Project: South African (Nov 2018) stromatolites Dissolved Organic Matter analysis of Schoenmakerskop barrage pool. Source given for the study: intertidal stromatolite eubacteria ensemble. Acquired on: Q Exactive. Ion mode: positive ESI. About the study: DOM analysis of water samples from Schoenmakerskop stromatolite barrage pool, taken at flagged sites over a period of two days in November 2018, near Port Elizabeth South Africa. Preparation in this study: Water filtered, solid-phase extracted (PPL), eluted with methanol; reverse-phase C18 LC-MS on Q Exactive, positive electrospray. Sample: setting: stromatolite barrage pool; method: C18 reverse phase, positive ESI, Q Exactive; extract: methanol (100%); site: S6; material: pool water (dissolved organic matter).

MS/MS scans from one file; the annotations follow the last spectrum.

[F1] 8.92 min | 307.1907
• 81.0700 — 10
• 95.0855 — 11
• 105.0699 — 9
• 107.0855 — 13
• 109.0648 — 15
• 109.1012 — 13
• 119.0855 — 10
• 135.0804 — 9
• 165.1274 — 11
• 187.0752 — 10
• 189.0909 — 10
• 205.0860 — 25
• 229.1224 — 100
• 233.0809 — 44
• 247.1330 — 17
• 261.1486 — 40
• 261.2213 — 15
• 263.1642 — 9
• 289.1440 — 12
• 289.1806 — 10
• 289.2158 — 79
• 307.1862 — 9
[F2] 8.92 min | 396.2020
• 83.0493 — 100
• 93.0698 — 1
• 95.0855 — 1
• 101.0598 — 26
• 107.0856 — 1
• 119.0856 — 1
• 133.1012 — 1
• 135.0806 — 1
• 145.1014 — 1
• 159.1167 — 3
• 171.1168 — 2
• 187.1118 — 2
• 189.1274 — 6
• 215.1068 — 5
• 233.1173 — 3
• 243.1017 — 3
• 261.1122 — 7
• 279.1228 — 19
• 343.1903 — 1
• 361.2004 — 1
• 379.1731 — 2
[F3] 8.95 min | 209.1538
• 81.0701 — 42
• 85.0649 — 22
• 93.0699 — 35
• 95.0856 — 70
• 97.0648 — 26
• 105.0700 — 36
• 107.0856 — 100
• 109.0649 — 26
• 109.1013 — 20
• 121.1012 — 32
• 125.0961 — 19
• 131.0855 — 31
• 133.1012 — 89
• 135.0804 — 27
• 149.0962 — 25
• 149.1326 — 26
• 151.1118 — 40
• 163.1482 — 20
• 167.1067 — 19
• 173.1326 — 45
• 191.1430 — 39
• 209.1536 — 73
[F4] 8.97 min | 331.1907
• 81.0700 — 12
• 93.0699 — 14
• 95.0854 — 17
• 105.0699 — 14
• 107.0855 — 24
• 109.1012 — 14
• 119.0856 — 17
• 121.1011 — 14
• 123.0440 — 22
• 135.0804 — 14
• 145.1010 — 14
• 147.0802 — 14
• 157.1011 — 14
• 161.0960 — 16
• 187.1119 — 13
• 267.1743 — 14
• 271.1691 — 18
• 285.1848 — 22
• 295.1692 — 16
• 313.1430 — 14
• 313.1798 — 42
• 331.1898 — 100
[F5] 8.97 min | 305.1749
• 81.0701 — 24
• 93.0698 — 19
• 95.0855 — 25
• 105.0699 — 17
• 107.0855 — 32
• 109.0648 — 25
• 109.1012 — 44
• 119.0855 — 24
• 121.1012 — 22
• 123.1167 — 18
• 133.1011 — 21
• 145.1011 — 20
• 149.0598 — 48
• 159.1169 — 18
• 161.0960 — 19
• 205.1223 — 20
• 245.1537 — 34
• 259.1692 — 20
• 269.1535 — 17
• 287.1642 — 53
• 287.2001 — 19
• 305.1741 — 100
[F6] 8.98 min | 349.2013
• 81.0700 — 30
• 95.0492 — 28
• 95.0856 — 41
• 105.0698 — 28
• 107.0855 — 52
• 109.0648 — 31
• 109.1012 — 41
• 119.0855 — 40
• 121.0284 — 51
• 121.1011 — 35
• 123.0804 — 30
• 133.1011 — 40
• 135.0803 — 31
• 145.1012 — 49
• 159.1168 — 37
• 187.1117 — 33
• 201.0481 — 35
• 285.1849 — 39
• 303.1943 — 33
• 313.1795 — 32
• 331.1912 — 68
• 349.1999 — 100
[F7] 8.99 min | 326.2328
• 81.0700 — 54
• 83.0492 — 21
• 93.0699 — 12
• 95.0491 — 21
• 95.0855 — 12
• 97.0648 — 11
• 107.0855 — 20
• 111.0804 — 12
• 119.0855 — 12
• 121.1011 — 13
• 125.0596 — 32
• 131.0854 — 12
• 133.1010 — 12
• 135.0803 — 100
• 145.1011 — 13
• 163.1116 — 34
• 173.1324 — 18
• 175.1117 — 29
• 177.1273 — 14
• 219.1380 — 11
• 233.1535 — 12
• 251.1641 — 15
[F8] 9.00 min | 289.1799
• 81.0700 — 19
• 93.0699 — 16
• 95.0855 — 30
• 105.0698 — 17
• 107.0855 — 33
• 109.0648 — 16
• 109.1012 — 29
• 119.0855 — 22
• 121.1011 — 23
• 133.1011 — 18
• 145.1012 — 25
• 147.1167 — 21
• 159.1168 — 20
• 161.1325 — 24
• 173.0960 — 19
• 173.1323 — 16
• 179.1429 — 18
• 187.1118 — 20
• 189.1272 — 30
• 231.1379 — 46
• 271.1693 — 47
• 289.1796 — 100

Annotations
F1 (307.1907): The ion is C18H27O4+.
Peak assignments: m/z 81.0700 C6H9+; m/z 95.0855 C7H11+; m/z 105.0699 C8H9+; m/z 107.0855 C8H11+; m/z 109.0648 C7H9O+; m/z 109.1012 C8H13+; m/z 119.0855 C9H11+; m/z 165.1274 C11H17O+; m/z 189.0909 C12H13O2+; m/z 205.0860 C12H13O3+; m/z 229.1224 C15H17O2+; m/z 247.1330 C15H19O3+; m/z 261.1486 C16H21O3+; m/z 263.1642 C16H23O3+; m/z 289.1806 C18H25O3+
F2 (396.2020): Likely formula C20H26O7 ([M+NH4]+, ion C20H30NO7+).
Peak assignments: m/z 83.0493 C5H7O+; m/z 101.0598 C5H9O2+; m/z 189.1274 C13H17O+; m/z 215.1068 C14H15O2+; m/z 261.1122 C15H17O4+; m/z 279.1228 C15H19O5+
F3 (209.1538): The ion is C13H21O2+.
Peak assignments: m/z 81.0701 C6H9+; m/z 85.0649 C5H9O+; m/z 93.0699 C7H9+; m/z 95.0856 C7H11+; m/z 97.0648 C6H9O+; m/z 105.0700 C8H9+; m/z 107.0856 C8H11+; m/z 109.0649 C7H9O+; m/z 109.1013 C8H13+; m/z 125.0961 C8H13O+; m/z 131.0855 C10H11+; m/z 149.0962 C10H13O+; m/z 149.1326 C11H17+; m/z 151.1118 C10H15O+; m/z 163.1482 C12H19+; m/z 167.1067 C10H15O2+; m/z 173.1326 C13H17+; m/z 191.1430 C13H19O+; m/z 209.1536 C13H21O2+ (precursor)
F4 (331.1907): The ion is C20H27O4+.
Peak assignments: m/z 81.0700 C6H9+; m/z 93.0699 C7H9+; m/z 95.0854 C7H11+; m/z 105.0699 C8H9+; m/z 107.0855 C8H11+; m/z 109.1012 C8H13+; m/z 119.0856 C9H11+; m/z 123.0440 C7H7O2+; m/z 145.1010 C11H13+; m/z 147.0802 C10H11O+; m/z 157.1011 C12H13+; m/z 161.0960 C11H13O+; m/z 187.1119 C13H15O+; m/z 267.1743 C19H23O+; m/z 271.1691 C18H23O2+; m/z 285.1848 C19H25O2+; m/z 295.1692 C20H23O2+; m/z 313.1798 C20H25O3+; m/z 331.1898 C20H27O4+ (precursor)
F5 (305.1749): The ion is C18H25O4+.
Peak assignments: m/z 81.0701 C6H9+; m/z 93.0698 C7H9+; m/z 95.0855 C7H11+; m/z 105.0699 C8H9+; m/z 107.0855 C8H11+; m/z 109.0648 C7H9O+; m/z 109.1012 C8H13+; m/z 119.0855 C9H11+; m/z 123.1167 C9H15+; m/z 145.1011 C11H13+; m/z 149.0598 C9H9O2+; m/z 159.1169 C12H15+; m/z 161.0960 C11H13O+; m/z 205.1223 C13H17O2+; m/z 245.1537 C16H21O2+; m/z 259.1692 C17H23O2+; m/z 269.1535 C18H21O2+; m/z 287.1642 C18H23O3+; m/z 305.1741 C18H25O4+ (precursor)
F6 (349.2013): The ion is C20H29O5+.
Peak assignments: m/z 81.0700 C6H9+; m/z 95.0492 C6H7O+; m/z 95.0856 C7H11+; m/z 105.0698 C8H9+; m/z 107.0855 C8H11+; m/z 109.0648 C7H9O+; m/z 109.1012 C8H13+; m/z 119.0855 C9H11+; m/z 121.0284 C7H5O2+; m/z 145.1012 C11H13+; m/z 159.1168 C12H15+; m/z 187.1117 C13H15O+; m/z 285.1849 C19H25O2+; m/z 313.1795 C20H25O3+; m/z 331.1912 C20H27O4+; m/z 349.1999 C20H29O5+ (precursor)
F7 (326.2328): The ion is C18H32NO4+.
Peak assignments: m/z 81.0700 C6H9+; m/z 83.0492 C5H7O+; m/z 93.0699 C7H9+; m/z 95.0491 C6H7O+; m/z 95.0855 C7H11+; m/z 97.0648 C6H9O+; m/z 107.0855 C8H11+; m/z 111.0804 C7H11O+; m/z 119.0855 C9H11+; m/z 125.0596 C7H9O2+; m/z 131.0854 C10H11+; m/z 145.1011 C11H13+; m/z 163.1116 C11H15O+; m/z 173.1324 C13H17+; m/z 175.1117 C12H15O+; m/z 177.1273 C12H17O+; m/z 233.1535 C15H21O2+; m/z 251.1641 C15H23O3+
F8 (289.1799): The ion is C18H25O3+.
Peak assignments: m/z 81.0700 C6H9+; m/z 93.0699 C7H9+; m/z 95.0855 C7H11+; m/z 105.0698 C8H9+; m/z 107.0855 C8H11+; m/z 109.0648 C7H9O+; m/z 109.1012 C8H13+; m/z 119.0855 C9H11+; m/z 145.1012 C11H13+; m/z 147.1167 C11H15+; m/z 159.1168 C12H15+; m/z 161.1325 C12H17+; m/z 173.0960 C12H13O+; m/z 173.1323 C13H17+; m/z 179.1429 C12H19O+; m/z 187.1118 C13H15O+; m/z 189.1272 C13H17O+; m/z 231.1379 C15H19O2+; m/z 271.1693 C18H23O2+; m/z 289.1796 C18H25O3+ (precursor)
